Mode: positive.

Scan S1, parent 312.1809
+ [0-15%] at m/z 109.1007, 110.0244 [C5H4NO2+], 114.0188 [C4H4NO3+], 138.1356, 164.1435 [C11H18N+], 170.0452, 188.0561 [C7H10NO5+], 220.1335 [C13H18NO2+ loss of C3H8O3], 224.1640 [C13H22NO2+ loss of C3H4O3], 238.1436 [C13H20NO3+ loss of C3H6O2], 252.1603 [C14H22NO3+ loss of C2H4O2], 256.1180, 266.1746, 284.1852 [C15H26NO4+ loss of CO].
++ [15-50%] at m/z 81.0700 [C6H9+], 95.0856 [C7H11+], 128.0342 [C5H6NO3+], 140.0344 [C6H6NO3+], 158.0448 [C6H8NO4+], 176.0553 [C6H10NO5+].
+++ [50-100%] at m/z 137.1324 [C10H17+], 312.1811 [C16H26NO5+ precursor].
Identity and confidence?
Likely formula C16H25NO5 ([M+H]+, ion C16H26NO5+). Confidence 0.76. Elutes at 244 s.

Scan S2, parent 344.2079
+ [0-15%] at m/z 81.0703 [C6H9+], 95.0849 [C7H11+], 112.0397 [C5H6NO2+], 142.0498 [C6H8NO3+], 158.0452 [C6H8NO4+], 223.1548 [C10H23O5+], 254.1746 [C14H24NO3+ loss of C3H6O3], 267.1812, 276.1607 [C16H22NO3+ loss of CH8O3], 308.1860 [C17H26NO4+ loss of 2 H2O], 327.2003.
++ [15-50%] at m/z 137.0608 [C8H9O2+], 137.1322 [C10H17+], 172.0613 [C7H10NO4+], 194.1535 [C12H20NO+], 222.1478, 224.1642 [C13H22NO2+], 266.1760 [C15H24NO3+ loss of C2H6O3], 284.1861 [C15H26NO4+ loss of C2H4O2], 294.1698 [C16H24NO4+ loss of CH6O2].
+++ [50-100%] at m/z 326.1957 [C17H28NO5+ loss of H2O], 344.2067 [C17H30NO6+ precursor].
Best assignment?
Likely formula C17H29NO6 ([M+H]+, ion C17H30NO6+). Confidence 0.75. Elutes at 254 s.
Ranked candidates for C17H29NO6 [M+H]+: COC(=O)C1CC2(O)C(O)C(O)C(O)CC2N1CC1CCCCC1, p=40%; something else, p=60%

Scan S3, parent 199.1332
+ [0-15%] at m/z 81.0702 [C6H9+], 83.0487 [C5H7O+], 91.0546 [C7H7+], 93.0699 [C7H9+], 95.0863 [C7H11+], 105.0431, 105.0691 [C8H9+ loss of C3H10O3], 109.0646 [C7H9O+ loss of C4H10O2], 121.0641 [C8H9O+ loss of C3H10O2], 122.0730, 126.0641, 130.0800, 153.1271 [C10H17O+ loss of CH2O2], 163.1112 [C11H15O+ loss of 2 H2O], 181.1197.
++ [15-50%] at m/z 97.0650 [C6H9O+], 107.0854 [C8H11+ loss of C3H8O3], 135.0800 [C9H11O+ loss of C2H8O2], 135.1167 [C10H15+ loss of CH2O2 + H2O], 145.1010 [C11H13+ loss of 3 H2O].
+++ [50-100%] at m/z 111.0440 [C6H7O2+ loss of C5H12O], 125.0596 [C7H9O2+ loss of C4H10O].
What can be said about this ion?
Likely formula C11H18O3 ([M+H]+, ion C11H19O3+). Confidence 0.97. Elutes at 321 s.

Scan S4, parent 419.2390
+ [0-15%] at m/z 111.0437, 125.0573, 135.0805, 145.1035, 163.1124, 181.1222 [C11H17O2+], 207.0963, 211.1004, 222.1198, 223.1301, 229.1111, 247.1213, 255.0914, 274.1043, 291.1089.
++ [15-50%] at m/z 239.1265 [C11H20NaO4+], 273.1017.
+++ [50-100%] at m/z 221.1154 [C11H18NaO3+].
Which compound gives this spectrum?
The ion is C22H36NaO6+. Confidence 0.97. Elutes at 322 s.

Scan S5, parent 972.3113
+ [0-15%] at m/z 109.0289, 145.0293, 178.0575, 179.0584, 285.0758, 304.0928, 423.1319, 463.1244, 516.1572, 517.1606, 556.1516.
++ [15-50%] at m/z 303.0868 [C16H15O6+], 515.1547 [C26H27O11+], 555.1492 [C28H27O12+].
+++ [50-100%] at m/z 177.0552 [C10H9O3+].
Which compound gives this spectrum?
Likely formula C46H50O22 ([M+NH4]+, ion C46H54NO22+). Confidence 0.94. Elutes at 333 s.
Ranked candidates for C46H50O22 [M+NH4]+: COc1cc(C=CC(=O)OCC2OC(CO)(OC3OC(COC(C)=O)C(OC(=O)C=Cc4ccc(O)c(OC)c4)C(O)C3OC(C)=O)C(OC(=O)C=Cc3ccc(O)c(OC)c3)C2O)ccc1O (in silico), p=13%; COc1cc(C=CC(=O)OCC2OC(COC(=O)C=Cc3ccc(O)c(OC)c3)(OC3OC(COC(C)=O)C(O)C(O)C3OC(C)=O)C(OC(=O)C=Cc3ccc(O)c(OC)c3)C2O)ccc1O, p=10%; COc1cc(C=CC(=O)OCC2OC(CO)(OC3OC(COC(=O)C=Cc4ccc(O)c(OC)c4)C(OC(C)=O)C(O)C3OC(C)=O)C(OC(=O)C=Cc3ccc(O)c(OC)c3)C2O)ccc1O (in silico), p=5%; something else, p=72%

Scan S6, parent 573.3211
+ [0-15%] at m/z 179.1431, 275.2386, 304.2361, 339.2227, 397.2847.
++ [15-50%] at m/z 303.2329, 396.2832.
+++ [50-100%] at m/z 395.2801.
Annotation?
Unknown. Elutes at 336 s.

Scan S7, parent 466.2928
+ [0-15%] at m/z 86.0974 [C5H12N+], 185.0765, 448.2854, 466.2899 [C22H45NO7P+ precursor].
++ [15-50%] at m/z 104.1065 [C5H14NO+], 124.9987.
+++ [50-100%] at m/z 184.0733 [C5H15NO4P+].
Best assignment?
Level 3: LPC 14:1 | C22H44NO7P | [M+H]+. The chain is known only by its carbons and double bonds. Elutes at 367 s.

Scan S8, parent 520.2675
+ [0-15%] at m/z 88.0393 [C3H6NO2+], 95.0856 [C7H11+], 98.9849 [H4O4P+], 105.0702, 106.0499, 107.0856 [C8H11+], 109.1026, 119.0844, 121.1010 [C9H13+], 133.1005, 135.1182, 147.1187, 155.0121, 184.0735 [C5H15NO4P+], 243.2120, 261.2213 [C18H29O+], 262.2272, 337.2644, 348.2531 [C21H34NO3+].
++ [15-50%] at m/z 173.0206 [C3H10O6P+], 336.2616.
+++ [50-100%] at m/z 335.2589 [C21H35O3+].
What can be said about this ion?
The ion is C24H43NO9P+. Confidence 0.99. Elutes at 383 s.

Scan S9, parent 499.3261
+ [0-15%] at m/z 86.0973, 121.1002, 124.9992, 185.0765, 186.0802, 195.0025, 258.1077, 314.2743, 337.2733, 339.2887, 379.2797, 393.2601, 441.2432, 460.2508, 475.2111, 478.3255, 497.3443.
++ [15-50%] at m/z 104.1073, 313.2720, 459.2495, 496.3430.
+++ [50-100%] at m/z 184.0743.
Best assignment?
No confident match or formula. Elutes at 429 s.

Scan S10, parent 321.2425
+ [0-15%] at m/z 95.0851, 107.0850, 109.0647 [C7H9O+], 121.1004, 124.0833, 135.0808 [C9H11O+], 137.0962 [C9H13O+], 149.0966, 180.1473, 193.1590, 247.1694, 266.1829, 303.2318 [C20H31O2+ loss of H2O].
++ [15-50%] at m/z 123.0805 [C8H11O+], 265.1796 [C16H25O3+ loss of C4H8], 321.2424 [C20H33O3+ precursor].
+++ [50-100%] at m/z 179.1432 [C12H19O+].
Which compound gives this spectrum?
The ion is C20H33O3+. Confidence 1.00. Elutes at 429 s.

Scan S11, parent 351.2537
+ [0-15%] at m/z 93.0688, 95.0863 [C7H11+], 109.0634, 119.0861 [C9H11+], 121.1014 [C9H13+], 123.0799 [C8H11O+], 125.0951, 152.0829 [C9H12O2+•], 161.0981, 166.0911, 181.1570, 351.2529 [C21H35O4+ precursor].
++ [15-50%] at m/z 107.0854 [C8H11+], 149.0956 [C10H13O+], 177.1288, 191.1428 [C13H19O+], 209.1536 [C13H21O2+], 263.1656, 277.1786.
+++ [50-100%] at m/z 135.0800 [C9H11O+], 165.0912 [C10H13O2+], 319.2278 [C20H31O3+ loss of CH4O].
What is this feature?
The ion is C21H35O4+. Confidence 1.00. Elutes at 451 s.

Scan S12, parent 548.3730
+ [0-15%] at m/z 149.0171, 184.0380 [C4H11NO5P+], 196.1102 [C7H19NO3P+], 205.1191, 317.1784, 335.1921, 353.2015, 367.3172, 372.2442, 372.7445, 532.3672, 533.3838.
++ [15-50%] at m/z 104.1071 [C5H14NO+].
+++ [50-100%] at m/z 184.0739 [C5H15NO4P+].
Annotation?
Fragments are those of a lysophosphatidylcholine. Mass fits LPC 20:2, C28H54NO7P, as [M+H]+. Elutes at 467 s.

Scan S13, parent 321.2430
+ [0-15%] at m/z 95.0857, 107.0843, 109.0648 [C7H9O+], 109.1012, 119.0862, 121.1017, 124.0838, 135.0801 [C9H11O+], 137.0959 [C9H13O+], 145.0997, 149.0954, 180.1460, 193.1585, 266.1844, 303.2332 [C20H31O2+ loss of H2O].
++ [15-50%] at m/z 265.1804 [C16H25O3+ loss of C4H8], 321.2430 [C20H33O3+ precursor].
+++ [50-100%] at m/z 123.0804 [C8H11O+], 179.1432 [C12H19O+].
What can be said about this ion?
The ion is C20H33O3+. Confidence 1.00. Elutes at 485 s.

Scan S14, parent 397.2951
+ [0-15%] at m/z 107.0854 [C8H11+], 109.0644, 121.1013, 123.0793, 149.1317, 163.1481, 167.1445, 175.0155, 180.1489, 231.0785, 235.1700, 249.1858 [C16H25O2+], 263.2361, 277.2522, 307.2537, 323.2567.
++ [15-50%] at m/z 179.1434 [C12H19O+], 306.2515, 397.2962 [C23H41O5+ precursor].
+++ [50-100%] at m/z 305.2479 [C20H33O2+ loss of C3H8O3].
Identity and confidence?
Likely formula C23H40O5 ([M+H]+, ion C23H41O5+). Class: Fatty Acyls. Confidence 0.96. Elutes at 493 s.
Ranked candidates for C23H40O5 [M+H]+: CCCCCc1oc(CCCCCCCCC(=O)OCC(O)CO)c(C)c1C (in silico), p=14%; CCCCCc1oc(CCCCCCCCC(=O)OC(CO)CO)c(C)c1C (in silico), p=7%; something else, p=79%

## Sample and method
Source given for the study: food metagenome
MS platform: maXis
Material: food and beverage
Method: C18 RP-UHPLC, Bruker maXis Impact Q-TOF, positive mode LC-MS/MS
Extract: ethanol
Data set: Global Foodomics dataset 3500
Tags: food
